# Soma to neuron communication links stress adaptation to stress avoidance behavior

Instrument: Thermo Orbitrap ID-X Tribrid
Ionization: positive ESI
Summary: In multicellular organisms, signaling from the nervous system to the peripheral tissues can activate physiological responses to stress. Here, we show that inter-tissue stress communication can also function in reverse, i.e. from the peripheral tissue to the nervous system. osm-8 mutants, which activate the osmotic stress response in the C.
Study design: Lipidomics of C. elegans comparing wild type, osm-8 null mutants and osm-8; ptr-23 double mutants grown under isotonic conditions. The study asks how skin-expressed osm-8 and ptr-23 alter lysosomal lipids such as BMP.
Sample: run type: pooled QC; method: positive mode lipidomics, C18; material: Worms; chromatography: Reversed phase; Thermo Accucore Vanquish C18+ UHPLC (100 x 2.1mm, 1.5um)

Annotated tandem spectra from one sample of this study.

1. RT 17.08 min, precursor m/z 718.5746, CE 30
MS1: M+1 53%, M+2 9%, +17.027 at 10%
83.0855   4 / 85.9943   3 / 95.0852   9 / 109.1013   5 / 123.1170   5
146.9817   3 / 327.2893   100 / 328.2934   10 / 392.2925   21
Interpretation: Likely formula C40H80NO7P ([M+H]+, ion C40H81NO7P+). Likely class: Glycerophospholipids.
Peak formulas, by exact mass: 392.2925 C20H43NO4P+; 327.2893 C20H39O3+; 123.1170 C9H15+; 109.1013 C8H13+; 95.0852 C7H11+

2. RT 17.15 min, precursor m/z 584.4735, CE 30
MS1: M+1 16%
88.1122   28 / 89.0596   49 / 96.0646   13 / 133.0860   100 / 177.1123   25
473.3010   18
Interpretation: Composition C30H66NO9+; not identified further. Likely class: Organooxygen compounds.
Peak formulas, by exact mass: 177.1123 C8H17O4+; 133.0860 C6H13O3+; 89.0596 C4H9O2+

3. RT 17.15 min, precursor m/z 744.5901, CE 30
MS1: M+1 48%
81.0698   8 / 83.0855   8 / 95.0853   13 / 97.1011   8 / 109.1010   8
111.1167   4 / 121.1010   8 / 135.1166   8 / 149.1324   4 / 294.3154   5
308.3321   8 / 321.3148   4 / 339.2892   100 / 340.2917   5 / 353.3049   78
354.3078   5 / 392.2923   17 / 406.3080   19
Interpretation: Likely formula C42H82NO7P ([M+H]+, ion C42H83NO7P+). Likely class: Glycerophospholipids.
Peak formulas, by exact mass: 406.3080 C21H45NO4P+; 392.2923 C20H43NO4P+; 353.3049 C22H41O3+; 339.2892 C21H39O3+; 321.3148 C22H41O+; 294.3154 C20H40N+; 149.1324 C11H17+; 135.1166 C10H15+; 121.1010 C9H13+; 111.1167 C8H15+; 109.1010 C8H13+; 97.1011 C7H13+; 95.0853 C7H11+; 83.0855 C6H11+; 81.0698 C6H9+

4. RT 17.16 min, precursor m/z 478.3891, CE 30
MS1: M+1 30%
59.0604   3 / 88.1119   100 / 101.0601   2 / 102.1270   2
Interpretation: Composition C29H52NO4+; not identified further.
Peak formulas, by exact mass: 88.1119 C5H14N+

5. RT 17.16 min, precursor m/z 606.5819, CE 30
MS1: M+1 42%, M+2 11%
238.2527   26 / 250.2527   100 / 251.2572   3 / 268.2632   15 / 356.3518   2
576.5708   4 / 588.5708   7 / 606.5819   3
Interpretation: Composition C39H76NO3+; not identified further. Likely class: Sphingolipids.
Peak formulas, by exact mass: 606.5819 C39H76NO3+ (precursor); 588.5708 C39H74NO2+; 576.5708 C38H74NO2+; 268.2632 C17H34NO+; 250.2527 C17H32N+; 238.2527 C16H32N+

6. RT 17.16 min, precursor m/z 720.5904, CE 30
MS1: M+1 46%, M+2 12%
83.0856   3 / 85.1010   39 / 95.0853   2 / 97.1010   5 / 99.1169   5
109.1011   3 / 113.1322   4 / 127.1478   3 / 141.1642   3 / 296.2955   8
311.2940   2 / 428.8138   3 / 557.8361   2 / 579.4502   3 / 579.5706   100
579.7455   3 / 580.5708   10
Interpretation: Composition C40H83NO7P+; not identified further. Likely class: Glycerophospholipids.
Peak formulas, by exact mass: 579.5706 C38H75O3+; 113.1322 C8H17+; 99.1169 C7H15+; 97.1010 C7H13+; 85.1010 C6H13+

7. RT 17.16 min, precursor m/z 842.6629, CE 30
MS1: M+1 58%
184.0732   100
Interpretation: Likely formula C48H92NO8P ([M+H]+, ion C48H93NO8P+). Likely class: Glycerophospholipids.
Peak formulas, by exact mass: 184.0732 C5H15NO4P+

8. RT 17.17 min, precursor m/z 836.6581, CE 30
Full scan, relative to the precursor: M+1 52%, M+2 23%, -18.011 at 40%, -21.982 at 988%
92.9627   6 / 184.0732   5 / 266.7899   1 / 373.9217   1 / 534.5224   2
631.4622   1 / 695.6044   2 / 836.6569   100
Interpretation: No confident match or formula.

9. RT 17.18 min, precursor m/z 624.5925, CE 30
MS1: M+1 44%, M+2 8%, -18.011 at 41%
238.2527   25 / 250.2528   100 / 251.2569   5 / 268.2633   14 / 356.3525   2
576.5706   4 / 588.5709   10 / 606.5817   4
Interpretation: Likely formula C39H77NO4 ([M+H]+, ion C39H78NO4+).
Peak formulas, by exact mass: 588.5709 C39H74NO2+; 576.5706 C38H74NO2+; 268.2633 C17H34NO+; 250.2528 C17H32N+; 238.2527 C16H32N+

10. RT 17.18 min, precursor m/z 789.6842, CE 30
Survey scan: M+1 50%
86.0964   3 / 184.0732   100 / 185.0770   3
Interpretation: Likely formula C45H93N2O6P ([M+H]+, ion C45H94N2O6P+). Likely class: Sphingolipids.
Peak formulas, by exact mass: 184.0732 C5H15NO4P+

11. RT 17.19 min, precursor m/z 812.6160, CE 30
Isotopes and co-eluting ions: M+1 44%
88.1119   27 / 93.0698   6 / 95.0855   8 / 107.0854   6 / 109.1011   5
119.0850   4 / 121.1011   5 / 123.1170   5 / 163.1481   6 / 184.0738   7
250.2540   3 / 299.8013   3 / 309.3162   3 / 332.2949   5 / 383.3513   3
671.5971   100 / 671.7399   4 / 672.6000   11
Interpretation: Composition C46H87NO8P+; not identified further. Likely class: Glycerophospholipids.
Peak formulas, by exact mass: 671.5971 C44H79O4+; 332.2949 C22H38NO+; 184.0738 C5H15NO4P+; 163.1481 C12H19+; 123.1170 C9H15+; 121.1011 C9H13+; 109.1011 C8H13+; 107.0854 C8H11+; 95.0855 C7H11+; 93.0698 C7H9+; 88.1119 C5H14N+

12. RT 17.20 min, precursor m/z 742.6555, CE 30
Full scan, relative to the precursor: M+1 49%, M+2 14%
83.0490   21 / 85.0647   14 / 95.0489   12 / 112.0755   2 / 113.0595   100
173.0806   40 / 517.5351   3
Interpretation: Precursor ion composition C44H88NO7+; no structure assigned.
Peak formulas, by exact mass: 173.0806 C8H13O4+; 113.0595 C6H9O2+; 95.0489 C6H7O+; 85.0647 C5H9O+; 83.0490 C5H7O+

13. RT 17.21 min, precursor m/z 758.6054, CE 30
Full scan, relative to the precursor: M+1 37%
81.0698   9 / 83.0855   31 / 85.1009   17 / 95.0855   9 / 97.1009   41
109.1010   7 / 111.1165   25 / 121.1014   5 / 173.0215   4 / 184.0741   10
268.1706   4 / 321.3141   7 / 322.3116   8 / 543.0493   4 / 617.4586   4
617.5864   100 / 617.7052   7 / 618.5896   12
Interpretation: Composition C43H85NO7P+; not identified further. Likely class: Glycerophospholipids.
Peak formulas, by exact mass: 617.5864 C41H77O3+; 321.3141 C22H41O+; 121.1014 C9H13+; 111.1165 C8H15+; 109.1010 C8H13+; 97.1009 C7H13+; 95.0855 C7H11+; 85.1009 C6H13+; 83.0855 C6H11+; 81.0698 C6H9+

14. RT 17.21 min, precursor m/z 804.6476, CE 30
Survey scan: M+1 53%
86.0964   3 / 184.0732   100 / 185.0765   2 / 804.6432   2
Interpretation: Likely formula C45H90NO8P ([M+H]+, ion C45H91NO8P+). Likely class: Glycerophospholipids.
Peak formulas, by exact mass: 804.6432 C45H91NO8P+ (precursor); 184.0732 C5H15NO4P+

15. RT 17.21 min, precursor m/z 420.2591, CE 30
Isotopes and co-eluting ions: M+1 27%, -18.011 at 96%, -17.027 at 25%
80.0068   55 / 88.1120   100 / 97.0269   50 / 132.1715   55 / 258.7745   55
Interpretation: Unknown.

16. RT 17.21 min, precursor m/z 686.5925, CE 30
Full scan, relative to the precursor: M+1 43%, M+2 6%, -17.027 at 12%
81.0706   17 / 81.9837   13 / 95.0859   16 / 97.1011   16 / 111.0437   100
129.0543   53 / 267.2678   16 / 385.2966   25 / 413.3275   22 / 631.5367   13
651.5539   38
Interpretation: Likely formula C40H76O7 ([M+NH4]+, ion C40H80NO7+).
Peak formulas, by exact mass: 651.5539 C40H75O6+; 267.2678 C18H35O+; 129.0543 C6H9O3+; 111.0437 C6H7O2+; 97.1011 C7H13+; 95.0859 C7H11+; 81.0706 C6H9+
Chance of each structure for C40H76O7 [M+NH4]+: CCCCCCCCCCCCCCCCCC(=O)OCC(OC(=O)CCCCCCCCCCCCCCC)C1OCC(O)C1O (in silico) (0.05); CCCCCCCCCCCCCCCCCC(=O)OC(COC(=O)CCCCCCCCCCCCCCC)C1OCC(O)C1O (in silico) (0.04); CCCCCCCCCCCCCCCCCC(=O)OCC(O)C1OCC(OC(=O)CCCCCCCCCCCCCCC)C1O (0.04); other (0.87)

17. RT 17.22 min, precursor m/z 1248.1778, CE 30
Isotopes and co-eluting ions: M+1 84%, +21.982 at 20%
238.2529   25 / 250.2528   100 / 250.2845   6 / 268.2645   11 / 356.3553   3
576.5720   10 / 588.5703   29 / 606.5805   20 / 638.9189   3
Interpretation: Composition C78H155N2O8+; not identified further.
Peak formulas, by exact mass: 250.2528 C17H32N+; 238.2529 C16H32N+

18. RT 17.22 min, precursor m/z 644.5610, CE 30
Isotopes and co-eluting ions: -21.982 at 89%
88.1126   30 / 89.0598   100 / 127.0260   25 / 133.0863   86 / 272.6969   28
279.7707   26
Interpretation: Composition C41H74NO4+; not identified further. Another ion of the same compound would help confirm this.
Peak formulas, by exact mass: 127.0260 C5H5NO3+•; 88.1126 C5H14N+

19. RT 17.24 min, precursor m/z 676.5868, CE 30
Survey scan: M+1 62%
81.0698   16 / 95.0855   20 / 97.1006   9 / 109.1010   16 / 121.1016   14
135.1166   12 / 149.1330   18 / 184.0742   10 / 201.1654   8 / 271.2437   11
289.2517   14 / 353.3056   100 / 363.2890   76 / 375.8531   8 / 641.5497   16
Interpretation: Fragments are those of a diacylglycerol. Mass fits DG 19:1_20:3, C42H74O5, as [M+NH4]+. Chain lengths come from the fragments; sn-positions and double-bond positions are open.
Peak formulas, by exact mass: 641.5497 C42H73O4+; 363.2890 C23H39O3+; 289.2517 C20H33O+; 149.1330 C11H17+; 135.1166 C10H15+; 121.1016 C9H13+; 109.1010 C8H13+; 97.1006 C7H13+; 95.0855 C7H11+; 81.0698 C6H9+

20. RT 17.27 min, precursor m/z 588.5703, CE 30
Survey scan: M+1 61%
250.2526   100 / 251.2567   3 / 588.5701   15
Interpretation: [M+H-H2O]+ of Cer 39:2;O2, C39H75NO3.
Peak formulas, by exact mass: 588.5701 C39H74NO2+ (precursor); 250.2526 C17H32N+

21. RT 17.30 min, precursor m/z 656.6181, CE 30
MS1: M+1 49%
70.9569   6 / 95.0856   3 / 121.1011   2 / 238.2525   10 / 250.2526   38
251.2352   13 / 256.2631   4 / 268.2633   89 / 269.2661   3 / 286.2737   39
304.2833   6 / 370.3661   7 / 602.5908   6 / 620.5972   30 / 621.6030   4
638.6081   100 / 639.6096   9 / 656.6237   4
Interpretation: [M+H]+ of Cer 40:0;O4, C40H81NO5.
Peak formulas, by exact mass: 656.6237 C40H82NO5+ (precursor); 638.6081 C40H80NO4+; 620.5972 C40H78NO3+; 304.2833 C17H38NO3+; 286.2737 C17H36NO2+; 268.2633 C17H34NO+; 250.2526 C17H32N+; 238.2525 C16H32N+

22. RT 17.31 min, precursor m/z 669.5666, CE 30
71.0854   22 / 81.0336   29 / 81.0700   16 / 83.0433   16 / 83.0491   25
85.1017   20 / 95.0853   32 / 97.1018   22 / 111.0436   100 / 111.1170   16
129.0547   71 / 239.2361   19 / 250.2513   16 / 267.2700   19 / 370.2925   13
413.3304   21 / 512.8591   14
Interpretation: Likely formula C40H76O7 ([M+H]+, ion C40H77O7+).
Peak formulas, by exact mass: 239.2361 C16H31O+; 129.0547 C6H9O3+; 111.1170 C8H15+; 111.0436 C6H7O2+; 97.1018 C7H13+; 95.0853 C7H11+; 85.1017 C6H13+; 83.0491 C5H7O+; 81.0700 C6H9+; 81.0336 C5H5O+; 71.0854 C5H11+

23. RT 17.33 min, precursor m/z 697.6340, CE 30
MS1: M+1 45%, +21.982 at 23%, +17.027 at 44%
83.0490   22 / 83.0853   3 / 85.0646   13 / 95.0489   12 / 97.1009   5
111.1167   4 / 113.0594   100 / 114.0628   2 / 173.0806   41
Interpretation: Level 4: C43H84O6 | [M+H]+.
Peak formulas, by exact mass: 173.0806 C8H13O4+; 113.0594 C6H9O2+; 111.1167 C8H15+; 97.1009 C7H13+; 95.0489 C6H7O+; 85.0646 C5H9O+; 83.0490 C5H7O+

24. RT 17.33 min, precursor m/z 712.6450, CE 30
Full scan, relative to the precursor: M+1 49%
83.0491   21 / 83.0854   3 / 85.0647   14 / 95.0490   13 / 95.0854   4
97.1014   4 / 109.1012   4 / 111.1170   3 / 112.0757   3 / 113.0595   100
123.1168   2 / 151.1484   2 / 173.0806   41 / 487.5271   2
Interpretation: Likely formula C43H82O6 ([M+NH4]+, ion C43H86NO6+).
Peak formulas, by exact mass: 173.0806 C8H13O4+; 113.0595 C6H9O2+; 109.1012 C8H13+; 97.1014 C7H13+; 95.0854 C7H11+; 95.0490 C6H7O+; 85.0647 C5H9O+; 83.0491 C5H7O+

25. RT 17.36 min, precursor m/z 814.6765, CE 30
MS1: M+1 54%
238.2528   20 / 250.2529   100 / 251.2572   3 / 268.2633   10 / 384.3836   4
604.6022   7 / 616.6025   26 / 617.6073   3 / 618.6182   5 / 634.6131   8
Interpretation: [M+H]+ of HexCer 41:1;O3, C47H91NO9.
Peak formulas, by exact mass: 634.6131 C41H80NO3+; 618.6182 C41H80NO2+; 616.6025 C41H78NO2+; 604.6022 C40H78NO2+; 268.2633 C17H34NO+; 250.2529 C17H32N+; 238.2528 C16H32N+

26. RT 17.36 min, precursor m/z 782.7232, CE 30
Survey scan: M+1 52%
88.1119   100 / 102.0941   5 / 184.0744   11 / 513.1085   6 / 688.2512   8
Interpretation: Composition C48H96NO6+; not identified further.
Peak formulas, by exact mass: 88.1119 C5H14N+

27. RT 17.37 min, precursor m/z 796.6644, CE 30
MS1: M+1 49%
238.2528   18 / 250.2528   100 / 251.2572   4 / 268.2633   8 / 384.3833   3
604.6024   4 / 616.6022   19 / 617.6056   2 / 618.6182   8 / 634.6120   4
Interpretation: Likely formula C47H89NO8 ([M+H]+, ion C47H90NO8+). Likely class: Sphingolipids.
Peak formulas, by exact mass: 634.6120 C41H80NO3+; 618.6182 C41H80NO2+; 616.6022 C41H78NO2+; 604.6024 C40H78NO2+; 268.2633 C17H34NO+; 250.2528 C17H32N+; 238.2528 C16H32N+

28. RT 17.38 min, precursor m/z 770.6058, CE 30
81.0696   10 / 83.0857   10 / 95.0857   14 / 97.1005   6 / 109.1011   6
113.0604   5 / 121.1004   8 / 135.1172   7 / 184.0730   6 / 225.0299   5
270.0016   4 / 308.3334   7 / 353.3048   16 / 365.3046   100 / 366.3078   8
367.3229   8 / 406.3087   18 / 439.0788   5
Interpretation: Ion formula probably C44H85NO7P+.
Peak formulas, by exact mass: 406.3087 C28H40NO+; 365.3046 C23H41O3+; 353.3048 C22H41O3+; 225.0299 C10H10O4P+; 184.0730 C5H15NO4P+; 135.1172 C10H15+; 121.1004 C9H13+; 113.0604 C6H9O2+; 109.1011 C8H13+; 97.1005 C7H13+; 95.0857 C7H11+; 83.0857 C6H11+; 81.0696 C6H9+

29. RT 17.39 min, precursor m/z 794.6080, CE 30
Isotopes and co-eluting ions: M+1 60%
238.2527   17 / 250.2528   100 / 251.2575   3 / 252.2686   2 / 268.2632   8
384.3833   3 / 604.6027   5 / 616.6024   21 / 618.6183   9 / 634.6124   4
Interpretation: Unknown.
